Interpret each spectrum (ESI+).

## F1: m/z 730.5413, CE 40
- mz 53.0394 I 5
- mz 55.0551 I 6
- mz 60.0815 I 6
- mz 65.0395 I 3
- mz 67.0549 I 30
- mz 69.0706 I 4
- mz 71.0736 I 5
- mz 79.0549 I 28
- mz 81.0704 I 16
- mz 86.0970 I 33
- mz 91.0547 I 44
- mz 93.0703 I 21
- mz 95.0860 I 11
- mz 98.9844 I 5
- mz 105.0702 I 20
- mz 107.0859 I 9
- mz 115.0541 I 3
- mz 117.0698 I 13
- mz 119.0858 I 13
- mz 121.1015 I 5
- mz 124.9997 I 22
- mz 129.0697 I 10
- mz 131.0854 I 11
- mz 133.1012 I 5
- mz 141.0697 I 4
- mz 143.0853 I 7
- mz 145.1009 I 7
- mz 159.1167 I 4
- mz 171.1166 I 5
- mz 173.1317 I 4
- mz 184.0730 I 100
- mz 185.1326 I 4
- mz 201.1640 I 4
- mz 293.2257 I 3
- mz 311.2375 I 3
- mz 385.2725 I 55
phosphatidylcholine; PC 32:2; C40H76NO8P; [M+H]+. Elutes at 7.5 min.
Peak assignments: 53.0394 C4H5+; 55.0551 C4H7+; 60.0815 C3H10N+; 67.0549 C5H7+; 79.0549 C6H7+; 81.0704 C6H9+; 86.0970 C5H12N+; 91.0547 C7H7+; 93.0703 C7H9+; 95.0860 C7H11+; 98.9844 H4O4P+; 105.0702 C8H9+; 107.0859 C8H11+; 117.0698 C9H9+; 119.0858 C9H11+; 121.1015 C9H13+; 124.9997 C2H6O4P+; 129.0697 C10H9+; 131.0854 C10H11+; 133.1012 C10H13+; 141.0697 C11H9+; 143.0853 C11H11+; 145.1009 C11H13+; 171.1166 C13H15+; 184.0730 C5H15NO4P+; 385.2725 C18H42O6P+

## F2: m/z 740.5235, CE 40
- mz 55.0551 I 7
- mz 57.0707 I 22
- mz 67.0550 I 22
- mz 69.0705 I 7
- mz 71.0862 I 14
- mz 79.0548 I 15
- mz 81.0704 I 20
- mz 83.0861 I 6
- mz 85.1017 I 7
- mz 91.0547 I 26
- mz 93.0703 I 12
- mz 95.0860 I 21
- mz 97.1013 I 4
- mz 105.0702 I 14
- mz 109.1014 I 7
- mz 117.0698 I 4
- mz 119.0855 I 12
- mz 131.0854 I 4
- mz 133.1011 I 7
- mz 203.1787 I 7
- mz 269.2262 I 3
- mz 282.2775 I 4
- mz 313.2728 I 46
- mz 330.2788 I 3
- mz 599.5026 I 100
PE 36:4, C41H74NO8P, [M+H]+; phosphatidylethanolamine by its class-specific fragments. Elutes at 7.5 min.
Peak assignments: 55.0551 C4H7+; 57.0707 C4H9+; 67.0550 C5H7+; 69.0705 C5H9+; 71.0862 C5H11+; 79.0548 C6H7+; 81.0704 C6H9+; 83.0861 C6H11+; 85.1017 C6H13+; 91.0547 C7H7+; 93.0703 C7H9+; 95.0860 C7H11+; 105.0702 C8H9+; 109.1014 C8H13+; 117.0698 C9H9+; 119.0855 C9H11+; 133.1011 C10H13+; 599.5026 C39H67O4+

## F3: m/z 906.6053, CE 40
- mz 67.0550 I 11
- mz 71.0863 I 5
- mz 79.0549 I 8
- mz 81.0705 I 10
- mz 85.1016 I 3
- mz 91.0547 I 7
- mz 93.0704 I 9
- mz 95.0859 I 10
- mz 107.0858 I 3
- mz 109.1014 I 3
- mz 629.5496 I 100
[M+NH4]+ of PI 38:3, C47H85O13P (rule-based lipid annotation). Elutes at 7.5 min.
Peak assignments: 67.0550 C5H7+; 71.0863 C5H11+; 79.0549 C6H7+; 81.0705 C6H9+; 91.0547 C7H7+; 93.0704 C7H9+; 95.0859 C7H11+; 629.5496 C41H73O4+

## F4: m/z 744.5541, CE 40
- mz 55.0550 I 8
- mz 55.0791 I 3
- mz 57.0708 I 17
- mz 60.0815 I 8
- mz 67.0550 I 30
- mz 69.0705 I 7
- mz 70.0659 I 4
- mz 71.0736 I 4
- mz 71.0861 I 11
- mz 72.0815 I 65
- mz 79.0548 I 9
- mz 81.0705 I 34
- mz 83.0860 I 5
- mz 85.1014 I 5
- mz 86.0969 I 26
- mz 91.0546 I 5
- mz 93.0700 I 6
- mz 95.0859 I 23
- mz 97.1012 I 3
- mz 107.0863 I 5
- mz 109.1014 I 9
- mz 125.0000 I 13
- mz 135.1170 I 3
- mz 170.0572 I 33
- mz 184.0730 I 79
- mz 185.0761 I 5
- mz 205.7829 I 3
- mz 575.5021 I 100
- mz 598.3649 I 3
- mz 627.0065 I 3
Ion formula C41H79NO8P+; adduct and structure open. Likely class: Glycerophospholipids. Confidence 1.00. Elutes at 7.5 min.
Peak assignments: 55.0550 C4H7+; 57.0708 C4H9+; 60.0815 C3H10N+; 67.0550 C5H7+; 69.0705 C5H9+; 70.0659 C4H8N+; 71.0861 C5H11+; 72.0815 C4H10N+; 79.0548 C6H7+; 81.0705 C6H9+; 83.0860 C6H11+; 85.1014 C6H13+; 86.0969 C5H12N+; 91.0546 C7H7+; 93.0700 C7H9+; 95.0859 C7H11+; 107.0863 C8H11+; 109.1014 C8H13+; 125.0000 C2H6O4P+; 170.0572 C8H10O4+•; 184.0730 C5H15NO4P+; 575.5021 C37H67O4+

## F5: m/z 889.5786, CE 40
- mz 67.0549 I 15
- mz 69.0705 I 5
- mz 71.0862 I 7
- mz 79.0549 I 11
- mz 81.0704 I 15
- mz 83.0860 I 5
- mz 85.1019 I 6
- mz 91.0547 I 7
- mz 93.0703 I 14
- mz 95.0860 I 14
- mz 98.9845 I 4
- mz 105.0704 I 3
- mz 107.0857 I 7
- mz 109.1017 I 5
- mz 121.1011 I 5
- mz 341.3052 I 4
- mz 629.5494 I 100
C47H86O13P+; most likely C47H85O13P as [M+H]+. No structure assigned. Likely class: Glycerophospholipids. Confidence 0.97. Elutes at 7.5 min.
Peak assignments: 67.0549 C5H7+; 69.0705 C5H9+; 71.0862 C5H11+; 79.0549 C6H7+; 81.0704 C6H9+; 83.0860 C6H11+; 85.1019 C6H13+; 91.0547 C7H7+; 93.0703 C7H9+; 95.0860 C7H11+; 107.0857 C8H11+; 109.1017 C8H13+; 121.1011 C9H13+; 629.5494 C41H73O4+

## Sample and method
Sample origin: Mus musculus
Acquired on: Thermo Q Exactive Plus Orbitrap
Sample metadata: material: heart; genotype: Fgf21 floxed control (wild type); method: positive ion mode, reversed phase C18; treatment: sham surgery (control); time: 2 weeks post-surgery; surgery: Sham
Data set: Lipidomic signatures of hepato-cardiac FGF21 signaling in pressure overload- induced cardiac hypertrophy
